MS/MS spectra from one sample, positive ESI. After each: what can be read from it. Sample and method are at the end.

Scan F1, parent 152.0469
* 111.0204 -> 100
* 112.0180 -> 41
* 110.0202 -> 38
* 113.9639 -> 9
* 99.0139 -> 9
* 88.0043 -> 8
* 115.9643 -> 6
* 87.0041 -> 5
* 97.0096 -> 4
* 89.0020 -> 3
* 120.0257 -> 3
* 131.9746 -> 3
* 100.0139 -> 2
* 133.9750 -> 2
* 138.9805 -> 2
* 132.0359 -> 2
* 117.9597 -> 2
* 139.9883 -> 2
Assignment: Unknown. Observed at 6.1 min.

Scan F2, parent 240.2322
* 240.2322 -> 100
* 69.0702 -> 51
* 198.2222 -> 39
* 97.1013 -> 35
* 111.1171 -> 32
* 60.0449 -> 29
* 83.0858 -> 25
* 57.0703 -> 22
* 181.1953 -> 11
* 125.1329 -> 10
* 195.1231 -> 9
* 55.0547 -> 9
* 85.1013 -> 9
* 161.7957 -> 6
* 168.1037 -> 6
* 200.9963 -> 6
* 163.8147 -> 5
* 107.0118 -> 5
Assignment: The ion is C15H30NO+. Observed at 6.0 min.

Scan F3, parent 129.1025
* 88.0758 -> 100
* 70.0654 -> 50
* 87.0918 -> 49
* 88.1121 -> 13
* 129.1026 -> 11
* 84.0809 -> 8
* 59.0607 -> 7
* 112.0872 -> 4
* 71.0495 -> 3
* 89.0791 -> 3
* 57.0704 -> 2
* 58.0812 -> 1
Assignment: Peaks explained: 88.0758 C4H10NO+, 87.0918 C4H11N2+, 84.0809 C5H10N+, 70.0654 C4H8N+. The ion is C6H13N2O+. Observed at 6.8 min.

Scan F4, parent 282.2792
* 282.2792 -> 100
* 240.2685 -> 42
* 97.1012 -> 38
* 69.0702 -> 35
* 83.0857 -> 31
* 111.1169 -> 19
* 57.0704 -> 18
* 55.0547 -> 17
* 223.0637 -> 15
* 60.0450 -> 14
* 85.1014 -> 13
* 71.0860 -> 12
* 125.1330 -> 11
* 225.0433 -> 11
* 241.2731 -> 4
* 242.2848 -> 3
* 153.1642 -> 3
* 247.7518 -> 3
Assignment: Main product ions: 240.2685 C16H34N+, 97.1012 C7H13+. The ion is C18H36NO+. Observed at 6.2 min.
Chance of each structure: N-[(E)-hexadec-2-enyl]acetamide, CCCCCCCCCCCCCC=CCNC(C)=O as [M+H]+, p=0.44; N-[(2S,3R)-3-hydroxyhexadecan-2-yl]acetamide, CCCCCCCCCCCCCC(O)C(C)NC(C)=O as [M+H-H2O]+, p=0.08; something else, p=0.48

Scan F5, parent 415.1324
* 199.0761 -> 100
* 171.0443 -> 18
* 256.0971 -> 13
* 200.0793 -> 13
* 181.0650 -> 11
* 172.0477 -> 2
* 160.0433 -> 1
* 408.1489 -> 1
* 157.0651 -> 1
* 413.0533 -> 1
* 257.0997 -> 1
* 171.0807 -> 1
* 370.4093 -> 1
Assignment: C21H22N2O5S, seen as [M+H]+; assigned to nafcillin, CCOc1ccc2ccccc2c1C(O)=NC1C(=O)N2C1SC(C)(C)C2C(=O)O. Observed at 6.2 min.
Chance of each structure for C21H22N2O5S [M+H]+: nafcillin, CCOc1ccc2ccccc2c1C(O)=NC1C(=O)N2C1SC(C)(C)C2C(=O)O, p=0.95; something else, p=0.05

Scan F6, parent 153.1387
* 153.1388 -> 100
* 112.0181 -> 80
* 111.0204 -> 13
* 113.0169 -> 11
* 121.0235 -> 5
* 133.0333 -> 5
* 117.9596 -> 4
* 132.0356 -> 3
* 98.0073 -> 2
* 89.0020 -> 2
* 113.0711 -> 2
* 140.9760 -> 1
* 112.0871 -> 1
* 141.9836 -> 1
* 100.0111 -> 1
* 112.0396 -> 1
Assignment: Unknown. Observed at 6.3 min.

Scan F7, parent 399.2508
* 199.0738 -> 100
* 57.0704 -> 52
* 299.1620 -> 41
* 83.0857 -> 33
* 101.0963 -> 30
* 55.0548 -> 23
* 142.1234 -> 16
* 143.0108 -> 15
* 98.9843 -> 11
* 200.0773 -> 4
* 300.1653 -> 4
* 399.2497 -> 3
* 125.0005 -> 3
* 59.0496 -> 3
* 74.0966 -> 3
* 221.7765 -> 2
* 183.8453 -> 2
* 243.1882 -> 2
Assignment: C18H39O7P, seen as [M+H]+; assigned to Tri(butoxyethyl)phosphate, CCCCOCCOP(=O)(OCCOCCCC)OCCOCCCC. Class: Organic phosphoric acids and derivatives. Observed at 6.4 min.
Chance of each structure for C18H39O7P [M+H]+: Tri(butoxyethyl)phosphate, CCCCOCCOP(=O)(OCCOCCCC)OCCOCCCC, p=0.96; something else, p=0.04

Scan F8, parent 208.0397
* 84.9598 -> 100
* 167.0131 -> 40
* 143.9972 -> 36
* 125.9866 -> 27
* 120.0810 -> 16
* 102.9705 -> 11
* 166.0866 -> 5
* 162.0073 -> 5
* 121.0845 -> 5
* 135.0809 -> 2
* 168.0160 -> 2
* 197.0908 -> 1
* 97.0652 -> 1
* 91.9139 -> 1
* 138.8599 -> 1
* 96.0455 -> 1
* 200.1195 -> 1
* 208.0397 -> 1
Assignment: Unknown. Observed at 6.0 min.

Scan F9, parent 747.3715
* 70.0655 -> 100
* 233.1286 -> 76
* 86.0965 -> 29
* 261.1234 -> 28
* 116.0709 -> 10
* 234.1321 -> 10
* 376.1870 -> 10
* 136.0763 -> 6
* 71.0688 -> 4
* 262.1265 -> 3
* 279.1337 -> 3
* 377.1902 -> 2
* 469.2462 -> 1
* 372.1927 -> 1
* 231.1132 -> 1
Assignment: Peaks explained: 261.1234 C14H17N2O3+, 233.1286 C13H17N2O2+, 86.0965 C5H12N+, 70.0655 C4H8N+. The ion is C39H51N6O9+. Class: Polypeptides. Observed at 5.7 min.

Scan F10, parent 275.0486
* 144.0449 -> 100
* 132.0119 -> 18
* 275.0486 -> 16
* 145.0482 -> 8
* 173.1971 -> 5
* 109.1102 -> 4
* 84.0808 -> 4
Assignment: Likely formula C13H10N2O3S ([M+H]+, ion C13H11N2O3S+). Observed at 6.0 min.
Chance of each structure for C13H10N2O3S [M+H]+: Indolokine A4, O=C(C1=NC(C(=O)O)CS1)c1c[nH]c2ccccc12, p=0.49; something else, p=0.51

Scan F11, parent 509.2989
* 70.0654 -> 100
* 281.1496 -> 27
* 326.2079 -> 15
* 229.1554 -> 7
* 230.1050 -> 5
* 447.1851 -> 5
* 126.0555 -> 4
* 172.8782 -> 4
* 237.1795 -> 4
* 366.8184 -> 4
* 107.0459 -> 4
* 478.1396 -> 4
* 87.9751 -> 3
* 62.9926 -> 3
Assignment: Unknown. Observed at 6.0 min.

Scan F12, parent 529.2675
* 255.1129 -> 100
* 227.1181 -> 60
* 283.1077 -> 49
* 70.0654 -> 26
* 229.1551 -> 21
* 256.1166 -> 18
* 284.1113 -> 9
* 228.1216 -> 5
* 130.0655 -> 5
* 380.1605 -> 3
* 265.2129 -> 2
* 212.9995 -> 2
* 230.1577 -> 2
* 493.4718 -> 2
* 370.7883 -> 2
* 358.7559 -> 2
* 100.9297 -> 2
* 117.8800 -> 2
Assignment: Unknown. Observed at 5.9 min.

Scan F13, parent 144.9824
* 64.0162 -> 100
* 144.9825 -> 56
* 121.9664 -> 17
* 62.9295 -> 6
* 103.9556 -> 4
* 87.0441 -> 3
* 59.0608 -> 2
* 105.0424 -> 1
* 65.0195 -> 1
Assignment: Unassigned. Observed at 6.9 min.

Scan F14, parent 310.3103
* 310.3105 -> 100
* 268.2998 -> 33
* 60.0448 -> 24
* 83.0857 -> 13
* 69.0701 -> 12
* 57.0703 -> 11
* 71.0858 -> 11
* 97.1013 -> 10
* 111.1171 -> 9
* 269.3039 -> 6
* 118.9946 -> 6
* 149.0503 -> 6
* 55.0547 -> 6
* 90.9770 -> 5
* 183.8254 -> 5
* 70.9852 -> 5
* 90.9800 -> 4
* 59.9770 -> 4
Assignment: The ion is C20H40NO+. Observed at 6.9 min.
Chance of each structure for C20H39NO [M+H]+: N-[(Z)-octadec-9-enyl]acetamide, CCCCCCCCC=CCCCCCCCCNC(C)=O, p=0.30; something else, p=0.70

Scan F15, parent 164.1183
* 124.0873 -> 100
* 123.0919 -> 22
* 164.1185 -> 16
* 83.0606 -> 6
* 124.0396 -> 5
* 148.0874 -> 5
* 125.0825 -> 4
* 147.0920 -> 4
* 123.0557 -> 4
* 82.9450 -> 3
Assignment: Likely formula C9H13N3 ([M+H]+, ion C9H14N3+). Observed at 6.8 min.

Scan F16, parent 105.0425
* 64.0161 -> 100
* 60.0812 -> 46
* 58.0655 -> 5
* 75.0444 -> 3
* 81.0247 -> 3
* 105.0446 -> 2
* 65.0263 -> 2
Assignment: Not annotated. Observed at 6.3 min.

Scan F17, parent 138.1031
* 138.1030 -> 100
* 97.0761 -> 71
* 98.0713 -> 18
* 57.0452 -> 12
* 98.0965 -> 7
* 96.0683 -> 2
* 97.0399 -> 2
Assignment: The ion is C7H12N3+. Observed at 6.8 min.

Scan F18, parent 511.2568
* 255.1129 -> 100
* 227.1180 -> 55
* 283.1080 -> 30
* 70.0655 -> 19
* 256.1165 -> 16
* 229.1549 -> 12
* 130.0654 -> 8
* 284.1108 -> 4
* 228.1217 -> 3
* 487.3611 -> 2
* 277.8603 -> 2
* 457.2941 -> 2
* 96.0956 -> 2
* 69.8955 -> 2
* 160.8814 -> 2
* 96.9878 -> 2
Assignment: Likely formula C27H34N4O6 ([M+H]+, ion C27H35N4O6+). Observed at 5.9 min.

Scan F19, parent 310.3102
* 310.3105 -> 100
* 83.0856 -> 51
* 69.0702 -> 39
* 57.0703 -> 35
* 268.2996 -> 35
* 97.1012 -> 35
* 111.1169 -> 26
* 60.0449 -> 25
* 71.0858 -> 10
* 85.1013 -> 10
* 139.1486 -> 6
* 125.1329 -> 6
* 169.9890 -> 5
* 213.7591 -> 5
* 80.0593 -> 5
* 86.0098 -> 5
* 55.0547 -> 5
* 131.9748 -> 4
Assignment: Fragments: 83.0856 C6H11+, 69.0702 C5H9+. The ion is C20H40NO+. Observed at 6.2 min.
Chance of each structure for C20H39NO [M+H]+: N-[(Z)-octadec-9-enyl]acetamide, CCCCCCCCC=CCCCCCCCCNC(C)=O, p=0.30; something else, p=0.70

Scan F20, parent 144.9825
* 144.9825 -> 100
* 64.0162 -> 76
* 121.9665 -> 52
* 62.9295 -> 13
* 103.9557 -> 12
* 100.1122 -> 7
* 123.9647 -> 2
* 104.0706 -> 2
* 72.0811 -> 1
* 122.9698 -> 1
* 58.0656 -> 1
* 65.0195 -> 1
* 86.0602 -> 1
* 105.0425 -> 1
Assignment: No annotation. Observed at 6.2 min.

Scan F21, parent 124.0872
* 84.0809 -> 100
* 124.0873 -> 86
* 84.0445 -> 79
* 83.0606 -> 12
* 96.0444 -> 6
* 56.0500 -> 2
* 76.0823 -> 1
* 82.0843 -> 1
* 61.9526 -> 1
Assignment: Peaks explained: 84.0809 C5H10N+, 83.0606 C4H7N2+. Likely formula C6H9N3 ([M+H]+, ion C6H10N3+). Observed at 6.4 min.
Chance of each structure for C6H9N3 [M+H]+: 2-amino-4,6-dimethylpyrimidine, Cc1cc(C)nc(N)n1, p=0.44; 2,5-dimethylpyrimidin-4-amine, Cc1ncc(C)c(N)n1, p=0.07; something else, p=0.49

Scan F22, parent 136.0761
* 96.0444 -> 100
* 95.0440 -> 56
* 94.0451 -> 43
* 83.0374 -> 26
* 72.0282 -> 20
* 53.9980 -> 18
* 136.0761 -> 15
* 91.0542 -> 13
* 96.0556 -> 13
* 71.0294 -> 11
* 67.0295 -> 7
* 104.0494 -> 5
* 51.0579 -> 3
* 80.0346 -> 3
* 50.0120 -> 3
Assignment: The ion is C8H10NO+. Observed at 5.7 min.

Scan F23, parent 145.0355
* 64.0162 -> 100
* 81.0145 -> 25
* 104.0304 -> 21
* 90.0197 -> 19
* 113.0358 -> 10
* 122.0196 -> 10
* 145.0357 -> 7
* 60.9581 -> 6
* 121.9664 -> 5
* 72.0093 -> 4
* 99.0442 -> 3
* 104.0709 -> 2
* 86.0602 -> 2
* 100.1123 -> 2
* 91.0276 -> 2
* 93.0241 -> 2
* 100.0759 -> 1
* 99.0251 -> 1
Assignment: Unassigned. Observed at 5.6 min.

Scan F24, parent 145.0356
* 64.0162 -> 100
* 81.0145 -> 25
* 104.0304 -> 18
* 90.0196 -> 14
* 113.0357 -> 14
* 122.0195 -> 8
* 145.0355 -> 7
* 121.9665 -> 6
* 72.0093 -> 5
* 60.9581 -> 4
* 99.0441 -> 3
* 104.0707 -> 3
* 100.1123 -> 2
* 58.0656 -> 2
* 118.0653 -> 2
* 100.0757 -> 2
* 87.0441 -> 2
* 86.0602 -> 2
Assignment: No confident match or formula. Observed at 5.8 min.

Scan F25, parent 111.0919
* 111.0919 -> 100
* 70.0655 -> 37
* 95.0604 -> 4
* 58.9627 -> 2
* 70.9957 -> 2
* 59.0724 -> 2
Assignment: Fragments: 95.0604 C5H7N2+, 70.0655 C4H8N+. The ion is C6H11N2+. Observed at 6.7 min.

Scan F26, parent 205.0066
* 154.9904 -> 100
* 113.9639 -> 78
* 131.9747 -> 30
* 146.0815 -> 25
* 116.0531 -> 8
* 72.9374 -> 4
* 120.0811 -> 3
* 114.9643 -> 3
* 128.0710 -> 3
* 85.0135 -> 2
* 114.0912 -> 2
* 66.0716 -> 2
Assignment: Unassigned. Observed at 6.1 min.

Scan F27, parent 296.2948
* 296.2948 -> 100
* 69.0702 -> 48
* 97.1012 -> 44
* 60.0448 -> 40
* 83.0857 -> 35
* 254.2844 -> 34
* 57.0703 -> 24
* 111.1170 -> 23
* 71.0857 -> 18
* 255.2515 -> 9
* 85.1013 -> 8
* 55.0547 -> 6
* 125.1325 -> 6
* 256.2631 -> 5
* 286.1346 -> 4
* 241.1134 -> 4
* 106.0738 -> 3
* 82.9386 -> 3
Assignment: Fragments: 97.1012 C7H13+, 69.0702 C5H9+. The ion is C19H38NO+. Observed at 6.9 min.

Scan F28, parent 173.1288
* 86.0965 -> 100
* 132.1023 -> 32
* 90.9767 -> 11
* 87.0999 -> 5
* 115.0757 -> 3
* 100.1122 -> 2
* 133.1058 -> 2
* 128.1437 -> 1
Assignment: The ion is C8H17N2O2+. Class: Carboxylic acids and derivatives. Observed at 6.6 min.

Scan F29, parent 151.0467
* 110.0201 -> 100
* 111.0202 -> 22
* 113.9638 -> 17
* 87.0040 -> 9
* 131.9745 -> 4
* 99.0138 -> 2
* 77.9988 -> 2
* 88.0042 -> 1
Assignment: Unassigned. Observed at 6.2 min.

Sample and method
Source: Staphylococcus aureus
Mass spectrometer: Q Exactive
Preparation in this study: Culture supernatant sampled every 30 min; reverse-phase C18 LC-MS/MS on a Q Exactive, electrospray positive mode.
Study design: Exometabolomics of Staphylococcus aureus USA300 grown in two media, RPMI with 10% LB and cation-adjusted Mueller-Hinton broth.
Time: 90 min
Strain: USA300
Material: culture supernatant
Medium: RPMI + 10% LB
Method: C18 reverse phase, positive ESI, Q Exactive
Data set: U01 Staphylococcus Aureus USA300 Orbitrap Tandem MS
Tags: RPMI, CA-MHB, Exometabolomics
Accession: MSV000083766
